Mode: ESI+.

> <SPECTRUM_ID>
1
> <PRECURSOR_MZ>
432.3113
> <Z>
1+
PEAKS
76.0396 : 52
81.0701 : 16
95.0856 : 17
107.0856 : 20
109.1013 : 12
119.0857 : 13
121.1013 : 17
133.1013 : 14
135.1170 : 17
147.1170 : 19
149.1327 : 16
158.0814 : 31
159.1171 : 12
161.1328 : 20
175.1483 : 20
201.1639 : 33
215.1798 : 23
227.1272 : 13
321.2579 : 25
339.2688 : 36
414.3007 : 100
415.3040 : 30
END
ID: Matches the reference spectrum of Glycoursodeoxycholic acid. Formula C26H43NO5, ion [M+H-H2O]+, structure CC(CCC(=O)NCC(=O)O)C1CCC2C3C(O)CC4CC(O)CCC4(C)C3CCC12C. Compound class: Lipids and lipid-like molecules / Steroids and steroid derivatives. tR 2.9 min.
Annotated peaks: m/z 76.0396 C2H6NO2+; m/z 81.0701 C6H9+; m/z 95.0856 C7H11+; m/z 107.0856 C8H11+; m/z 109.1013 C8H13+; m/z 119.0857 C9H11+; m/z 121.1013 C9H13+; m/z 133.1013 C10H13+; m/z 135.1170 C10H15+; m/z 147.1170 C11H15+; m/z 149.1327 C11H17+; m/z 158.0814 C7H12NO3+ (*C(C)CCC(=O)NCC(=O)O); m/z 159.1171 C12H15+; m/z 161.1328 C12H17+; m/z 175.1483 C13H19+; m/z 201.1639 C15H21+; m/z 215.1798 C16H23+; m/z 321.2579 C24H33+; m/z 339.2688 C24H35O+ (C2H7NO3 lost); m/z 414.3007 C26H40NO3+ (H2O lost)

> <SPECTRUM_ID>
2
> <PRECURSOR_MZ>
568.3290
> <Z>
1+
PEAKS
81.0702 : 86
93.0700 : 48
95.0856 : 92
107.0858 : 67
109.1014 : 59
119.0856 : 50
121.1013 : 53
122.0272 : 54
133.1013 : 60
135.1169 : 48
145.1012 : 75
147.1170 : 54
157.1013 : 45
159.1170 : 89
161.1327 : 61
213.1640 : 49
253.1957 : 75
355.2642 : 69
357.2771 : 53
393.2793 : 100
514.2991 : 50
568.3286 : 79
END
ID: Composition C30H50NO7S+; not identified further. tR 3.0 min.
Annotated peaks: m/z 81.0702 C6H9+; m/z 93.0700 C7H9+; m/z 95.0856 C7H11+; m/z 107.0858 C8H11+; m/z 109.1014 C8H13+; m/z 119.0856 C9H11+; m/z 121.1013 C9H13+; m/z 122.0272 C3H8NO2S+; m/z 133.1013 C10H13+; m/z 135.1169 C10H15+; m/z 145.1012 C11H13+; m/z 147.1170 C11H15+; m/z 157.1013 C12H13+; m/z 159.1170 C12H15+; m/z 161.1327 C12H17+; m/z 213.1640 C16H21+; m/z 253.1957 C19H25+; m/z 355.2642 C24H35O2+; m/z 357.2771 C24H37O2+; m/z 393.2793 C27H37O2+; m/z 514.2991 C30H44NO4S+ (3 H2O lost); m/z 568.3286 C30H50NO7S+ precursor

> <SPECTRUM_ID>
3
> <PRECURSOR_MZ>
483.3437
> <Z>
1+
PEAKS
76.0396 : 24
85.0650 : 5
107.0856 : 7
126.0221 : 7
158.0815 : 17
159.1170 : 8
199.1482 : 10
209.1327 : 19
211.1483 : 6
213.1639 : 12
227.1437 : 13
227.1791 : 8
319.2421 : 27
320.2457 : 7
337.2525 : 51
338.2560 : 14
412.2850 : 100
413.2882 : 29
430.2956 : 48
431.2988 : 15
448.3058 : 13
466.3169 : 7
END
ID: Formula C26H43NO6, ion [M+NH4]+. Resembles glycocholic acid (CC(CCC(=O)NCC(=O)O)C1CCC2C3C(O)CC4CC(O)CCC4(C)C3CC(O)C12C) but not peak for peak; possibly an isomer. (Steroids and steroid derivatives). tR 3.0 min.
Annotated peaks: m/z 76.0396 C2H6NO2+; m/z 85.0650 C5H9O+; m/z 107.0856 C8H11+; m/z 158.0815 C7H12NO3+; m/z 159.1170 C12H15+; m/z 199.1482 C15H19+; m/z 209.1327 C16H17+; m/z 211.1483 C16H19+; m/z 213.1639 C16H21+; m/z 227.1437 C16H19O+; m/z 227.1791 C17H23+; m/z 319.2421 C24H31+; m/z 337.2525 C24H33O+; m/z 412.2850 C26H38NO3+ (H9NO3 lost); m/z 430.2956 C26H40NO4+ (2 H2O + NH3 lost)

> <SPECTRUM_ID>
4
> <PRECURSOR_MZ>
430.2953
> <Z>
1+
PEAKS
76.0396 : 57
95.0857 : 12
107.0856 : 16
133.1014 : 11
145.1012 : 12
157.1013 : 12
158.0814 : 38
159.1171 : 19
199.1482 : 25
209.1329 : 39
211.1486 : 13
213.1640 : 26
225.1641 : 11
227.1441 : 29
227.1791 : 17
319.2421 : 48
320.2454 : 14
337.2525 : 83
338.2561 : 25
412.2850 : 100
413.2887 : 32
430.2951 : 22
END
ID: Composition C26H40NO4+; not identified further. Class: Steroids and steroid derivatives. Co-elutes with scan 3, which gives this ion as a fragment: possibly formed in the source. tR 3.0 min.
Annotated peaks: m/z 76.0396 C2H6NO2+; m/z 95.0857 C7H11+; m/z 107.0856 C8H11+; m/z 133.1014 C10H13+; m/z 145.1012 C11H13+; m/z 157.1013 C12H13+; m/z 158.0814 C7H12NO3+; m/z 159.1171 C12H15+; m/z 199.1482 C15H19+; m/z 209.1329 C16H17+; m/z 211.1486 C16H19+; m/z 213.1640 C16H21+; m/z 225.1641 C17H21+; m/z 227.1441 C16H19O+; m/z 227.1791 C17H23+; m/z 319.2421 C24H31+; m/z 337.2525 C24H33O+ (C2H7NO3 lost); m/z 412.2850 C26H38NO3+ (H2O lost); m/z 430.2951 C26H40NO4+ precursor

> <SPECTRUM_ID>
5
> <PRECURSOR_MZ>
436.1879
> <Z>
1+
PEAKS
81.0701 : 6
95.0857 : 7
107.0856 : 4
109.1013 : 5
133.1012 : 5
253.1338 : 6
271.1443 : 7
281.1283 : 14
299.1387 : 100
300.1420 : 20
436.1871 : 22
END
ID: Likely formula C24H25N3O5 ([M+H]+, ion C24H26N3O5+). tR 3.0 min.
Annotated peaks: m/z 81.0701 C6H9+; m/z 95.0857 C7H11+; m/z 107.0856 C8H11+; m/z 109.1013 C8H13+; m/z 133.1012 C10H13+; m/z 253.1338 C16H17N2O+; m/z 271.1443 C16H19N2O2+; m/z 281.1283 C17H17N2O2+; m/z 299.1387 C17H19N2O3+; m/z 436.1871 C24H26N3O5+ precursor

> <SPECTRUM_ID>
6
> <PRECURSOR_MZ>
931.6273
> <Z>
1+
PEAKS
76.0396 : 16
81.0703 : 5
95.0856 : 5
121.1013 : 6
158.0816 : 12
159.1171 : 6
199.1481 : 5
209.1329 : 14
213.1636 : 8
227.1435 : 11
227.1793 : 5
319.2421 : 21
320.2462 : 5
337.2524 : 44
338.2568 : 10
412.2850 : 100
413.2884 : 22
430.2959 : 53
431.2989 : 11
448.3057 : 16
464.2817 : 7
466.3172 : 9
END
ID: Composition C52H87N2O12+; not identified further. Class: Steroids and steroid derivatives. tR 3.0 min.
Annotated peaks: m/z 76.0396 C2H6NO2+; m/z 81.0703 C6H9+; m/z 95.0856 C7H11+; m/z 121.1013 C9H13+; m/z 158.0816 C7H12NO3+; m/z 159.1171 C12H15+; m/z 199.1481 C15H19+; m/z 209.1329 C16H17+; m/z 213.1636 C16H21+; m/z 227.1435 C16H19O+; m/z 227.1793 C17H23+; m/z 319.2421 C24H31+; m/z 337.2524 C24H33O+; m/z 412.2850 C26H38NO3+; m/z 430.2959 C26H40NO4+; m/z 448.3057 C26H42NO5+; m/z 464.2817 C29H38NO4+; m/z 466.3172 C26H44NO6+
Candidates for C26H43NO6 [2M+H]+, with the chance of each: glycocholic acid, CC(CCC(=O)NCC(=O)O)C1CCC2C3C(O)CC4CC(O)CCC4(C)C3CC(O)C12C, p=0.30; CC(CCC(=O)NCC(=O)O)C1CCC2C3(O)CCC4CC(O)CCC4(C)C3CC(O)C12C, p=0.08; glycohyocholic acid, CC(CCC(=O)NCC(=O)O)C1CCC2C3C(O)C(O)C4CC(O)CCC4(C)C3CCC12C, p=0.05; none of these, p=0.57

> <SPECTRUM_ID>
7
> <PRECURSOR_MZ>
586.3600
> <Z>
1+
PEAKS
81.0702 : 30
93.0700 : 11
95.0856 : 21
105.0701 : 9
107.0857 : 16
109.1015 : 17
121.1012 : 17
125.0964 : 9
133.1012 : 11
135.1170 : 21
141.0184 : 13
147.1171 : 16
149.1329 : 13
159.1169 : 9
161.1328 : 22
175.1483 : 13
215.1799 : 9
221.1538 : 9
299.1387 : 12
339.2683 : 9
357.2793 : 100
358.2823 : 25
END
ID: Likely formula C30H48O10 ([M+NH4]+, ion C30H52NO10+). Class: Steroids and steroid derivatives. tR 3.0 min.
Annotated peaks: m/z 81.0702 C6H9+; m/z 93.0700 C7H9+; m/z 95.0856 C7H11+; m/z 105.0701 C8H9+; m/z 107.0857 C8H11+; m/z 109.1015 C8H13+; m/z 121.1012 C9H13+; m/z 125.0964 C8H13O+; m/z 133.1012 C10H13+; m/z 135.1170 C10H15+; m/z 141.0184 C6H5O4+; m/z 147.1171 C11H15+; m/z 149.1329 C11H17+; m/z 159.1169 C12H15+; m/z 161.1328 C12H17+; m/z 175.1483 C13H19+; m/z 215.1799 C16H23+; m/z 221.1538 C14H21O2+; m/z 299.1387 C14H21NO6+•; m/z 357.2793 C24H37O2+
Candidates for C30H48O10 [M+NH4]+, with the chance of each: CC(CCC(=O)O)C1CCC2C3C(O)CC4CC(OC5OC(C(=O)O)C(O)C(O)C5O)CCC4(C)C3CCC12C, p=0.14; chenodeoxycholoyl-24-O-(beta-glucuronate), CC(CCC(=O)OC1OC(C(=O)O)C(O)C(O)C1O)C1CCC2C3C(O)CC4CC(O)CCC4(C)C3CCC12C, p=0.11; hyodeoxycholate 6-O-(beta-glucuronate), CC(CCC(=O)O)C1CCC2C3CC(OC4OC(C(=O)O)C(O)C(O)C4O)C4CC(O)CCC4(C)C3CCC12C, p=0.06; deoxycholic acid 3-glucuronide, CC(CCC(=O)O)C1CCC2C3CCC4CC(OC5OC(C(=O)O)C(O)C(O)C5O)CCC4(C)C3CC(O)C12C, p=0.05; none of these, p=0.64

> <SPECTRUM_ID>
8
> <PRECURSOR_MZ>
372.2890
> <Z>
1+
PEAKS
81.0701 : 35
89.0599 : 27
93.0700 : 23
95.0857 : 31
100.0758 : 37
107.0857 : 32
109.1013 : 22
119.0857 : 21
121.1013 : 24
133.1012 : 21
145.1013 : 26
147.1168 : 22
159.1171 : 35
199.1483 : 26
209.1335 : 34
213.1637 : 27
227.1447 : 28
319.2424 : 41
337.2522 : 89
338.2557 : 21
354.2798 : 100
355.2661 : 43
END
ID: Composition C24H38NO2+; not identified further. Class: Steroids and steroid derivatives. tR 3.0 min.
Annotated peaks: m/z 81.0701 C6H9+; m/z 93.0700 C7H9+; m/z 95.0857 C7H11+; m/z 100.0758 C5H10NO+; m/z 107.0857 C8H11+; m/z 109.1013 C8H13+; m/z 119.0857 C9H11+; m/z 121.1013 C9H13+; m/z 133.1012 C10H13+; m/z 145.1013 C11H13+; m/z 147.1168 C11H15+; m/z 159.1171 C12H15+; m/z 199.1483 C15H19+; m/z 213.1637 C16H21+; m/z 227.1447 C16H19O+; m/z 319.2424 C24H31+ (2 H2O + NH3 lost); m/z 337.2522 C24H33O+ (H2O + NH3 lost); m/z 354.2798 C24H36NO+ (H2O lost); m/z 355.2661 C24H35O2+ (NH3 lost)

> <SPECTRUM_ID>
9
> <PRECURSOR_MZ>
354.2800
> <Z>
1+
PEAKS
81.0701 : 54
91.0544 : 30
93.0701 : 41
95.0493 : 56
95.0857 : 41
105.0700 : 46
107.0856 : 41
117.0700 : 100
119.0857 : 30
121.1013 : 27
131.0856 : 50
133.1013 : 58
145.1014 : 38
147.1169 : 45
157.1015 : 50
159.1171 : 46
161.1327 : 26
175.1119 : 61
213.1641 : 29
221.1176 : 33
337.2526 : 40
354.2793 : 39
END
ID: Best ion formula, uncertain: C24H36NO+. This ion alone may not settle the call. tR 3.0 min.
Annotated peaks: m/z 81.0701 C6H9+; m/z 91.0544 C7H7+; m/z 93.0701 C7H9+; m/z 95.0493 C6H7O+; m/z 95.0857 C7H11+; m/z 105.0700 C8H9+; m/z 107.0856 C8H11+; m/z 117.0700 C9H9+; m/z 119.0857 C9H11+; m/z 121.1013 C9H13+; m/z 131.0856 C10H11+; m/z 133.1013 C10H13+; m/z 145.1014 C11H13+; m/z 147.1169 C11H15+; m/z 157.1015 C12H13+; m/z 159.1171 C12H15+; m/z 161.1327 C12H17+; m/z 175.1119 C12H15O+; m/z 213.1641 C16H21+; m/z 337.2526 C24H33O+ (NH3 lost); m/z 354.2793 C24H36NO+ precursor

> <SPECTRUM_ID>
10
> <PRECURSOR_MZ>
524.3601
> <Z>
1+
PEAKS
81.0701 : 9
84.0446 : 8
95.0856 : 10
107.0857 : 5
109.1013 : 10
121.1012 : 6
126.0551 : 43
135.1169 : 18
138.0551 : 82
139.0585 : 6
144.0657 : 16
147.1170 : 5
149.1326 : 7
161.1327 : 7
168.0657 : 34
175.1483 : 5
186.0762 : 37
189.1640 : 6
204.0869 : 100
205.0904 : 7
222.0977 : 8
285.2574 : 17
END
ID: Likely formula C29H49NO7 ([M+H]+, ion C29H50NO7+). tR 3.1 min.
Annotated peaks: m/z 81.0701 C6H9+; m/z 84.0446 C4H6NO+; m/z 95.0856 C7H11+; m/z 107.0857 C8H11+; m/z 109.1013 C8H13+; m/z 121.1012 C9H13+; m/z 126.0551 C6H8NO2+; m/z 135.1169 C10H15+; m/z 138.0551 C7H8NO2+; m/z 144.0657 C6H10NO3+; m/z 147.1170 C11H15+; m/z 149.1326 C11H17+; m/z 161.1327 C12H17+; m/z 168.0657 C8H10NO3+; m/z 175.1483 C13H19+; m/z 186.0762 C8H12NO4+; m/z 189.1640 C14H21+; m/z 204.0869 C8H14NO5+; m/z 222.0977 C8H16NO6+; m/z 285.2574 C21H33+
Candidates for C29H49NO7 [M+H]+, with the chance of each: CC(=O)NC1C(OC(C)C2CCC3C4CCC5CC(O)CCC5(C)C4CCC23C)OC(CO)C(O)C1O (in silico), p=0.08; CC(=O)NC1C(OC2CCC3(C)C(CCC4C3CCC3(C)C(C(C)O)CCC43)C2)OC(CO)C(O)C1O (in silico), p=0.08; none of these, p=0.84

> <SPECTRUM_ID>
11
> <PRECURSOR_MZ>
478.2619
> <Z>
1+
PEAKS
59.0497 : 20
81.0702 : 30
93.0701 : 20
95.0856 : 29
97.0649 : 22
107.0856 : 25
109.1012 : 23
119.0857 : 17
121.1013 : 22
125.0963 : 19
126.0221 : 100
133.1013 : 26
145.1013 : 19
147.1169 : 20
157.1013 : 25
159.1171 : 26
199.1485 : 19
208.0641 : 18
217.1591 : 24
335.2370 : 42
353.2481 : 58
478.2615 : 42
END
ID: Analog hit: (((7a,12b)-7,12-dihydroxy-24-oxocholan-24-yl)amino)ethanesulfonic acid | CC(CCC(=O)NCCS(=O)(=O)O)C1CCC2C3C(O)CC4CCCCC4(C)C3CC(O)C12C | [M+H-2H2O]+ | delta +13.9793 | +O -H2. Ion formula C26H40NO5S+. The formula is firmer than the structure. tR 3.2 min.
Annotated peaks: m/z 81.0702 C6H9+; m/z 93.0701 C7H9+; m/z 95.0856 C7H11+; m/z 97.0649 C6H9O+; m/z 107.0856 C8H11+; m/z 109.1012 C8H13+; m/z 119.0857 C9H11+; m/z 121.1013 C9H13+; m/z 126.0221 C2H8NO3S+; m/z 133.1013 C10H13+; m/z 145.1013 C11H13+; m/z 147.1169 C11H15+; m/z 157.1013 C12H13+; m/z 159.1171 C12H15+; m/z 199.1485 C15H19+; m/z 208.0641 C7H14NO4S+; m/z 335.2370 C24H31O+; m/z 353.2481 C24H33O2+; m/z 478.2615 C26H40NO5S+ precursor

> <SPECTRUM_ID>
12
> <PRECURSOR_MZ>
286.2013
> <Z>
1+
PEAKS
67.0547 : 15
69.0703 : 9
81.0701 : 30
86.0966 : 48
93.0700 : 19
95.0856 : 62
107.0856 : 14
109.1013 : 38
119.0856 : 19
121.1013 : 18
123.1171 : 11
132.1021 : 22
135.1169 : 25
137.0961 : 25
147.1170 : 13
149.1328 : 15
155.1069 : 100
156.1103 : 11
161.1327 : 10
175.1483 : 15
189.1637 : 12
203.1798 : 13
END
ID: Composition C15H28NO4+; not identified further. Class: Carboxylic acids and derivatives. tR 3.2 min.
Annotated peaks: m/z 67.0547 C5H7+; m/z 69.0703 C5H9+; m/z 81.0701 C6H9+; m/z 86.0966 C5H12N+; m/z 93.0700 C7H9+; m/z 95.0856 C7H11+; m/z 107.0856 C8H11+; m/z 109.1013 C8H13+; m/z 119.0856 C9H11+; m/z 121.1013 C9H13+; m/z 123.1171 C9H15+; m/z 132.1021 C6H14NO2+; m/z 135.1169 C10H15+; m/z 137.0961 C9H13O+; m/z 147.1170 C11H15+; m/z 149.1328 C11H17+; m/z 155.1069 C9H15O2+; m/z 161.1327 C12H17+; m/z 175.1483 C13H19+; m/z 189.1637 C14H21+ (CH7NO4 lost)

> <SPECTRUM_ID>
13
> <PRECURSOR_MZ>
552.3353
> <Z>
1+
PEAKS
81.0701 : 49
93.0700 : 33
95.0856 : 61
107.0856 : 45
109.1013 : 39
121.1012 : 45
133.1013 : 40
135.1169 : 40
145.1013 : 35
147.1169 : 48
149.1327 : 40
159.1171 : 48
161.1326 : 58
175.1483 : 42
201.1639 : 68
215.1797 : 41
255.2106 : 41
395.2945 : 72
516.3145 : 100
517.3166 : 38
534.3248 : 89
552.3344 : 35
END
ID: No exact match. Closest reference: Cys-UDCA, CC(CCC(=O)NC(CS)C(=O)O)C1CCC2C3C(O)CC4CC(O)CCC4(C)C3CCC12C ([M+H]+ 496.3091), shifted by +56.0262 (+C3H4O). So [M+H]+ of C30H49NO6S. The link is tentative. tR 3.2 min.
Annotated peaks: m/z 81.0701 C6H9+; m/z 93.0700 C7H9+; m/z 95.0856 C7H11+; m/z 107.0856 C8H11+; m/z 109.1013 C8H13+; m/z 121.1012 C9H13+; m/z 133.1013 C10H13+; m/z 135.1169 C10H15+; m/z 145.1013 C11H13+; m/z 147.1169 C11H15+; m/z 149.1327 C11H17+; m/z 159.1171 C12H15+; m/z 161.1326 C12H17+; m/z 175.1483 C13H19+; m/z 201.1639 C15H21+; m/z 215.1797 C16H23+; m/z 255.2106 C19H27+; m/z 395.2945 C27H39O2+; m/z 516.3145 C30H46NO4S+ (2 H2O lost); m/z 552.3344 C30H50NO6S+ precursor

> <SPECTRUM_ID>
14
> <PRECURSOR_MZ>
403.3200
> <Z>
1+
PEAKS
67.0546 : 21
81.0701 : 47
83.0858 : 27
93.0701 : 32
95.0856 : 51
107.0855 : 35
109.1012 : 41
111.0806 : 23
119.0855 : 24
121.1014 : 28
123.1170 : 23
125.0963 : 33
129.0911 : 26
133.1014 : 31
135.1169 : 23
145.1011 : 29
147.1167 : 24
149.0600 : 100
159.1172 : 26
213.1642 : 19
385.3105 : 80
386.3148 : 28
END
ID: Composition C26H43O3+; not identified further. tR 3.2 min.
Annotated peaks: m/z 67.0546 C5H7+; m/z 81.0701 C6H9+; m/z 83.0858 C6H11+; m/z 93.0701 C7H9+; m/z 95.0856 C7H11+; m/z 107.0855 C8H11+; m/z 109.1012 C8H13+; m/z 111.0806 C7H11O+; m/z 119.0855 C9H11+; m/z 121.1014 C9H13+; m/z 123.1170 C9H15+; m/z 125.0963 C8H13O+; m/z 129.0911 C7H13O2+; m/z 133.1014 C10H13+; m/z 135.1169 C10H15+; m/z 145.1011 C11H13+; m/z 147.1167 C11H15+; m/z 149.0600 C9H9O2+; m/z 159.1172 C12H15+; m/z 213.1642 C16H21+; m/z 385.3105 C26H41O2+ (H2O lost)

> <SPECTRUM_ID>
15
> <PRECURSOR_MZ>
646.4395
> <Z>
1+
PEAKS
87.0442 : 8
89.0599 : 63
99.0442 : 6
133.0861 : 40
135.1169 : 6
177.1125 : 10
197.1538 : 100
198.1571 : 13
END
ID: Likely formula C30H60O13 ([M+NH4]+, ion C30H64NO13+). tR 3.2 min.
Annotated peaks: m/z 87.0442 C4H7O2+; m/z 89.0599 C4H9O2+; m/z 99.0442 C5H7O2+; m/z 133.0861 C6H13O3+; m/z 135.1169 C10H15+; m/z 177.1125 C8H17O4+; m/z 197.1538 C12H21O2+
Candidates for C30H60O13 [M+NH4]+, with the chance of each: O=C(CCCCCCCCCO)OCCOCCOCCOCCOCCOCCOCCOCCOCCOCCO (in silico), p=0.12; none of these, p=0.88

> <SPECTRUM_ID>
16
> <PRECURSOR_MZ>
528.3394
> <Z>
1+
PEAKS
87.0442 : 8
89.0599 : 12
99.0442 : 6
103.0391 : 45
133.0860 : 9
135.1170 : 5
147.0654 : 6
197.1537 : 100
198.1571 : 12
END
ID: Likely formula C24H46O11 ([M+NH4]+, ion C24H50NO11+). tR 3.2 min.
Annotated peaks: m/z 87.0442 C4H7O2+; m/z 89.0599 C4H9O2+; m/z 99.0442 C5H7O2+; m/z 103.0391 C4H7O3+; m/z 133.0860 C6H13O3+; m/z 135.1170 C10H15+; m/z 147.0654 C6H11O4+; m/z 197.1537 C12H21O2+

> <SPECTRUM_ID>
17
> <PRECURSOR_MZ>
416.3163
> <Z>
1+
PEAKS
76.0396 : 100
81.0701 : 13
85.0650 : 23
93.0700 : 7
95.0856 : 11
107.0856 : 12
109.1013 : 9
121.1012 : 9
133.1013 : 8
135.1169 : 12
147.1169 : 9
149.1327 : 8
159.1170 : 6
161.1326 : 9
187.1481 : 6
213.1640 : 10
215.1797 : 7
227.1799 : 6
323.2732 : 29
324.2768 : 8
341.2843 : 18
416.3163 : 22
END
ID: Composition C26H42NO3+; not identified further. Class: Steroids and steroid derivatives. tR 3.3 min.
Annotated peaks: m/z 76.0396 C2H6NO2+; m/z 81.0701 C6H9+; m/z 85.0650 C5H9O+; m/z 93.0700 C7H9+; m/z 95.0856 C7H11+; m/z 107.0856 C8H11+; m/z 109.1013 C8H13+; m/z 121.1012 C9H13+; m/z 133.1013 C10H13+; m/z 135.1169 C10H15+; m/z 147.1169 C11H15+; m/z 149.1327 C11H17+; m/z 159.1170 C12H15+; m/z 161.1326 C12H17+; m/z 187.1481 C14H19+; m/z 213.1640 C16H21+; m/z 215.1797 C16H23+; m/z 227.1799 C17H23+; m/z 323.2732 C24H35+ (C2H7NO3 lost); m/z 341.2843 C24H37O+ (C2H5NO2 lost); m/z 416.3163 C26H42NO3+ precursor

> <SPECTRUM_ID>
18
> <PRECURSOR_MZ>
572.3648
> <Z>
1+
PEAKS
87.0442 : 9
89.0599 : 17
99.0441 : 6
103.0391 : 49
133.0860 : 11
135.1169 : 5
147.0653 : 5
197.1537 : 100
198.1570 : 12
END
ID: Likely formula C26H50O12 ([M+NH4]+, ion C26H54NO12+). tR 3.3 min.
Annotated peaks: m/z 87.0442 C4H7O2+; m/z 89.0599 C4H9O2+; m/z 99.0441 C5H7O2+; m/z 103.0391 C4H7O3+; m/z 133.0860 C6H13O3+; m/z 135.1169 C10H15+; m/z 147.0653 C6H11O4+; m/z 197.1537 C12H21O2+

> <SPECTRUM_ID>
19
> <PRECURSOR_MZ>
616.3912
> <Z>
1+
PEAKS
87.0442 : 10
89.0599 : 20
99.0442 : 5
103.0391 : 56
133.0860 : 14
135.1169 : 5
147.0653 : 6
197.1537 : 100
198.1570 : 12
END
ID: Likely formula C28H54O13 ([M+NH4]+, ion C28H58NO13+). tR 3.3 min.
Annotated peaks: m/z 87.0442 C4H7O2+; m/z 89.0599 C4H9O2+; m/z 99.0442 C5H7O2+; m/z 103.0391 C4H7O3+; m/z 133.0860 C6H13O3+; m/z 135.1169 C10H15+; m/z 147.0653 C6H11O4+; m/z 197.1537 C12H21O2+

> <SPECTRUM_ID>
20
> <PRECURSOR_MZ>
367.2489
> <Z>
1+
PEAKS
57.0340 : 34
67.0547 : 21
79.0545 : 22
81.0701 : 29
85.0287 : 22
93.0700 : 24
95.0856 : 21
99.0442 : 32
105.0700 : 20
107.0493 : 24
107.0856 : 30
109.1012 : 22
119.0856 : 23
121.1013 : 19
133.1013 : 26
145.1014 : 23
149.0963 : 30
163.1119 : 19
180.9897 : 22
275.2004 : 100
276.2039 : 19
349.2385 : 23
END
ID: Level 3: related to MG 18:3, with +O -H2 (+13.9793 Da). Likely C21H34O5, observed as [M+H]+. The formula is firmer than the structure. tR 3.3 min.
Annotated peaks: m/z 57.0340 C3H5O+; m/z 67.0547 C5H7+; m/z 79.0545 C6H7+; m/z 81.0701 C6H9+; m/z 85.0287 C4H5O2+; m/z 93.0700 C7H9+; m/z 95.0856 C7H11+; m/z 99.0442 C5H7O2+; m/z 105.0700 C8H9+; m/z 107.0493 C7H7O+; m/z 107.0856 C8H11+; m/z 109.1012 C8H13+; m/z 119.0856 C9H11+; m/z 121.1013 C9H13+; m/z 133.1013 C10H13+; m/z 145.1014 C11H13+; m/z 149.0963 C10H13O+; m/z 163.1119 C11H15O+; m/z 275.2004 C18H27O2+ (C3H8O3 lost)

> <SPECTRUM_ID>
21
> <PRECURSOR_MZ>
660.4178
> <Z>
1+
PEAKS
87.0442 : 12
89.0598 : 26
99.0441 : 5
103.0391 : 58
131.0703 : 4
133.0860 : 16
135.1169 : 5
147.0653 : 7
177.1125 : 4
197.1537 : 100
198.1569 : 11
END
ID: Likely formula C30H58O14 ([M+NH4]+, ion C30H62NO14+). tR 3.3 min.
Annotated peaks: m/z 87.0442 C4H7O2+; m/z 89.0598 C4H9O2+; m/z 99.0441 C5H7O2+; m/z 103.0391 C4H7O3+; m/z 131.0703 C6H11O3+; m/z 133.0860 C6H13O3+; m/z 135.1169 C10H15+; m/z 147.0653 C6H11O4+; m/z 177.1125 C8H17O4+; m/z 197.1537 C12H21O2+

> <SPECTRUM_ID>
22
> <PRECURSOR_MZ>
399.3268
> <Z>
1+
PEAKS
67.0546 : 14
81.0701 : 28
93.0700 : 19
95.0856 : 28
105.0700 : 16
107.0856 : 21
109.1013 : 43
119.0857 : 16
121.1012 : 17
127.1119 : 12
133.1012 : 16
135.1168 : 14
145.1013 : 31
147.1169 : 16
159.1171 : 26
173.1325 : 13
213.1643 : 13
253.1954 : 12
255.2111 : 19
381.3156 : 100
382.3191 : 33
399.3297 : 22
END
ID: Composition C27H43O2+; not identified further. Class: Steroids and steroid derivatives. tR 3.4 min.
Annotated peaks: m/z 67.0546 C5H7+; m/z 81.0701 C6H9+; m/z 93.0700 C7H9+; m/z 95.0856 C7H11+; m/z 105.0700 C8H9+; m/z 107.0856 C8H11+; m/z 109.1013 C8H13+; m/z 119.0857 C9H11+; m/z 121.1012 C9H13+; m/z 127.1119 C8H15O+; m/z 133.1012 C10H13+; m/z 135.1168 C10H15+; m/z 145.1013 C11H13+; m/z 147.1169 C11H15+; m/z 159.1171 C12H15+; m/z 173.1325 C13H17+; m/z 213.1643 C16H21+; m/z 253.1954 C19H25+; m/z 255.2111 C19H27+; m/z 381.3156 C27H41O+ (H2O lost); m/z 399.3297 C27H43O2+ precursor

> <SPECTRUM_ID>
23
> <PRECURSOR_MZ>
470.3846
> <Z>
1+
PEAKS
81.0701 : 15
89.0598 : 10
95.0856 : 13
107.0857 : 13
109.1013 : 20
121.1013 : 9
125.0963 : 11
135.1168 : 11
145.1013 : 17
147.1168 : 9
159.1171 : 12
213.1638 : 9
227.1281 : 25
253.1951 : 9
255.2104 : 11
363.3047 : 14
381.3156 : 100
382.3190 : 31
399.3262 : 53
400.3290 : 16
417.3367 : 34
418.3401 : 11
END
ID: Likely formula C27H48O5 ([M+NH4]+, ion C27H52NO5+). Class: Steroids and steroid derivatives. tR 3.4 min.
Annotated peaks: m/z 81.0701 C6H9+; m/z 95.0856 C7H11+; m/z 107.0857 C8H11+; m/z 109.1013 C8H13+; m/z 121.1013 C9H13+; m/z 125.0963 C8H13O+; m/z 135.1168 C10H15+; m/z 145.1013 C11H13+; m/z 147.1168 C11H15+; m/z 159.1171 C12H15+; m/z 213.1638 C16H21+; m/z 227.1281 C12H19O4+; m/z 253.1951 C19H25+; m/z 255.2104 C19H27+; m/z 381.3156 C27H41O+ (H11NO4 lost); m/z 399.3262 C27H43O2+ (H9NO3 lost); m/z 417.3367 C27H45O3+ (2 H2O + NH3 lost)
Candidates for C27H48O5 [M+NH4]+, with the chance of each: 5beta-Bufol, CC(CCCC(C)(O)CO)C1CCC2C3C(O)CC4CC(O)CCC4(C)C3CC(O)C12C, p=0.14; 5b-Cholestane-3a,7a,12a,24,25-pentol, CC(CCC(O)C(C)(C)O)C1CCC2C3C(O)CC4CC(O)CCC4(C)C3CC(O)C12C, p=0.08; 5b-Cholestane-3a,7a,12a,23R,25-pentol, CC(CC(O)CC(C)(C)O)C1CCC2C3C(O)CC4CC(O)CCC4(C)C3CC(O)C12C, p=0.05; 5beta-cholestane-3alpha,7alpha,12alpha,24,26-pentol, CC(CO)C(O)CCC(C)C1CCC2C3C(O)CC4CC(O)CCC4(C)C3CC(O)C12C, p=0.04; none of these, p=0.69

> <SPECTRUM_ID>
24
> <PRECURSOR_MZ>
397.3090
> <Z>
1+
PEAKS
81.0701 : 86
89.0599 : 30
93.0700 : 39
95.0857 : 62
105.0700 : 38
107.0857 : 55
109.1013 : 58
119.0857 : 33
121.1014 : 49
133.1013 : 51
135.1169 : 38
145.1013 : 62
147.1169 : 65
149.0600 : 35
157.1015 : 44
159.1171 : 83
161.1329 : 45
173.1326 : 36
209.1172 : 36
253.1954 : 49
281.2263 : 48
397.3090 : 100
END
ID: Composition C27H41O2+; not identified further. Class: Steroids and steroid derivatives. tR 3.4 min.
Annotated peaks: m/z 81.0701 C6H9+; m/z 93.0700 C7H9+; m/z 95.0857 C7H11+; m/z 105.0700 C8H9+; m/z 107.0857 C8H11+; m/z 109.1013 C8H13+; m/z 119.0857 C9H11+; m/z 121.1014 C9H13+; m/z 133.1013 C10H13+; m/z 135.1169 C10H15+; m/z 145.1013 C11H13+; m/z 147.1169 C11H15+; m/z 149.0600 C9H9O2+; m/z 157.1015 C12H13+; m/z 159.1171 C12H15+; m/z 161.1329 C12H17+; m/z 173.1326 C13H17+; m/z 253.1954 C19H25+; m/z 281.2263 C21H29+; m/z 397.3090 C27H41O2+ precursor

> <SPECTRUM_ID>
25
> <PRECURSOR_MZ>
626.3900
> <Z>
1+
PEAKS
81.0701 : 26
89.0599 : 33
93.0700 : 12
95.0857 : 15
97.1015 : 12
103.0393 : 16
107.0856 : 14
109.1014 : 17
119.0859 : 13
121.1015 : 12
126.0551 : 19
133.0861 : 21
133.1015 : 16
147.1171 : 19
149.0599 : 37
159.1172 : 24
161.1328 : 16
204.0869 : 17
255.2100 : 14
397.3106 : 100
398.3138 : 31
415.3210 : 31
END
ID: Likely formula C33H52O10 ([M+NH4]+, ion C33H56NO10+). Class: Steroids and steroid derivatives. tR 3.4 min.
Annotated peaks: m/z 81.0701 C6H9+; m/z 89.0599 C4H9O2+; m/z 93.0700 C7H9+; m/z 95.0857 C7H11+; m/z 97.1015 C7H13+; m/z 103.0393 C4H7O3+; m/z 107.0856 C8H11+; m/z 109.1014 C8H13+; m/z 119.0859 C9H11+; m/z 121.1015 C9H13+; m/z 133.0861 C6H13O3+; m/z 133.1015 C10H13+; m/z 147.1171 C11H15+; m/z 149.0599 C9H9O2+; m/z 159.1172 C12H15+; m/z 161.1328 C12H17+; m/z 204.0869 C8H14NO5+; m/z 255.2100 C19H27+; m/z 397.3106 C27H41O2+; m/z 415.3210 C27H43O3+

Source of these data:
Organism or sample type: Homo sapiens
Instrument: Q Exactive
Extract: ethanol-water (9:1)
Method: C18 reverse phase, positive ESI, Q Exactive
Material: feces
Time: day 6
Accession: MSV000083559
